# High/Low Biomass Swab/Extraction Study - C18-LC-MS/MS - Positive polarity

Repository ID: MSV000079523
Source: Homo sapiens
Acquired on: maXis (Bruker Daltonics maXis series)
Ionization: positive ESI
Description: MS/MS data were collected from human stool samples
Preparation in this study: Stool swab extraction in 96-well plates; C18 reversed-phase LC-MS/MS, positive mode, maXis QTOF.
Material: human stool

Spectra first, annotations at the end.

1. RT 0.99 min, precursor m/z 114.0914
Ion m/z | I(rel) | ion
114.091 | 100 | C6H12NO+ precursor
110.977 | 5 | 
97.061 | 6 | 
96.081 | 6 | C6H10N+ (loss of H2O)
85.064 | 13 | C5H9O+ (loss of CH3N)
2. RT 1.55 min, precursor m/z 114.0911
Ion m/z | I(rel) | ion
114.092 | 100 | C6H12NO+ precursor
102.021 | 2 | 
97.080 | 7 | 
97.065 | 20 | C6H9O+ (loss of NH3)
96.083 | 7 | 
3. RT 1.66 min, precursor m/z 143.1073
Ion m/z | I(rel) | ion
143.107 | 100 | C8H15O2+ precursor
138.056 | 8 | 
132.035 | 9 | 
128.050 | 8 | 
125.097 | 63 | C8H13O+ (loss of H2O)
118.007 | 7 | 
107.087 | 23 | C8H11+ (loss of 2 H2O)
102.037 | 7 | 
98.987 | 8 | 
98.070 | 7 | 
97.973 | 6 | 
97.102 | 13 | C7H13+ (loss of CH2O2)
85.064 | 12 | C5H9O+ (loss of C3H6O)
84.962 | 11 | 
4. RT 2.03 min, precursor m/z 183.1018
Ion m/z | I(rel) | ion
183.101 | 100 | C10H15O3+ precursor
166.095 | 11 | 
165.091 | 54 | C10H13O2+ (loss of H2O)
155.107 | 13 | C9H15O2+ (loss of CO)
147.080 | 10 | C10H11O+ (loss of 2 H2O)
141.962 | 14 | 
141.090 | 13 | C8H13O2+ (loss of C2H2O)
137.097 | 30 | C9H13O+ (loss of CH2O2)
137.058 | 13 | 
127.075 | 10 | C7H11O2+ (loss of C3H4O)
125.059 | 59 | C7H9O2+ (loss of C3H6O)
123.079 | 20 | 
97.968 | 11 | 
93.070 | 11 | C7H9+ (loss of C3H6O3)
5. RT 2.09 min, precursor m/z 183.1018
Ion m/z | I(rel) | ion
183.102 | 100 | C10H15O3+ precursor
166.096 | 6 | 
165.092 | 53 | C10H13O2+ (loss of H2O)
155.105 | 9 | 
147.080 | 8 | C10H11O+ (loss of 2 H2O)
141.959 | 10 | 
137.095 | 19 | C9H13O+ (loss of CH2O2)
125.060 | 30 | C7H9O2+ (loss of C3H6O)
124.083 | 9 | 
123.081 | 11 | C8H11O+ (loss of C2H4O2)
119.088 | 7 | 
97.064 | 13 | C6H9O+ (loss of C4H6O2)
95.086 | 8 | C7H11+ (loss of C3H4O3)
93.070 | 8 | C7H9+ (loss of C3H6O3)
6. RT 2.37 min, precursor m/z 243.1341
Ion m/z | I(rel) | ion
243.134 | 78 | C11H19N2O4+ precursor
225.129 | 12 | 
215.077 | 7 | 
198.130 | 11 | 
197.130 | 100 | C10H17N2O2+ (loss of CH2O2)
163.115 | 10 | 
139.077 | 7 | C8H11O2+
132.102 | 38 | C6H14NO2+
131.846 | 6 | 
129.067 | 7 | C5H9N2O2+
116.048 | 7 | 
107.086 | 7 | C8H11+
86.097 | 29 | C5H12N+
84.042 | 24 | 
7. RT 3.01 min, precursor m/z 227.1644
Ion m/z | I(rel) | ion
227.164 | 82 | C13H23O3+ precursor
209.154 | 100 | C13H21O2+ (loss of H2O)
191.143 | 40 | C13H19O+ (loss of 2 H2O)
173.132 | 14 | C13H17+ (loss of 3 H2O)
169.123 | 18 | C10H17O2+ (loss of C3H6O)
153.088 | 16 | 
151.112 | 29 | C10H15O+ (loss of C3H8O2)
149.130 | 27 | 
133.102 | 15 | C10H13+ (loss of C3H10O3)
127.112 | 100 | C8H15O+
123.081 | 22 | C8H11O+
109.101 | 46 | C8H13+
105.033 | 20 | C7H5O+
99.044 | 22 | C5H7O2+
8. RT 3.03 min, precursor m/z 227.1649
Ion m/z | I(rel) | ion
227.163 | 73 | C13H23O3+ precursor
210.158 | 21 | 
209.154 | 100 | C13H21O2+ (loss of H2O)
191.141 | 36 | C13H19O+ (loss of 2 H2O)
173.133 | 18 | C13H17+ (loss of 3 H2O)
167.143 | 17 | C11H19O+ (loss of C2H4O2)
151.112 | 36 | C10H15O+ (loss of C3H8O2)
149.135 | 12 | 
149.059 | 10 | 
133.099 | 11 | 
127.113 | 96 | C8H15O+
123.080 | 37 | C8H11O+
109.102 | 45 | C8H13+
99.081 | 12 | C6H11O+

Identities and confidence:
1 (114.0914): Ion C6H12NO+, likely [M+H]+ of C6H11NO; structure open.
Chance of each structure for C6H11NO [M+H]+: Caprolactam, OC1=NCCCCC1 26%; 8-oxa-2-azabicyclo[3.2.1]octane, C1CC2CCC(N1)O2 7%; 2-(aminomethyl)cyclopentan-1-one, NCC1CCCC1=O 4%; something else 63%
2 (114.0911): Composition C6H12NO+; not identified further. (p = 0.96)
3 (143.1073): Composition C8H15O2+; not identified further.
4 (183.1018): Ion formula probably C10H15O3+. (p = 0.81)
5 (183.1018): Ion C10H15O3+, likely [M+H]+ of C10H14O3; structure open.
6 (243.1341): Ion C11H19N2O4+, likely [M+H]+ of C11H18N2O4; structure open. Class: Carboxylic acids and derivatives. (p = 0.91).
Chance of each structure for C11H18N2O4 [M+H]+: Pyroglutamylleucine, CC(C)CC(NC(=O)C1CCC(=O)N1)C(=O)O 37%; PyroglutamylIsoleucine, CCC(C)C(NC(=O)C1CCC(=O)N1)C(=O)O 7%; CC=C(NC=O)C(=O)NC(CC(C)C)C(=O)O (in silico) 3%; something else 53%
7 (227.1644): Composition C13H23O3+; not identified further.
8 (227.1649): Composition C13H23O3+; not identified further.
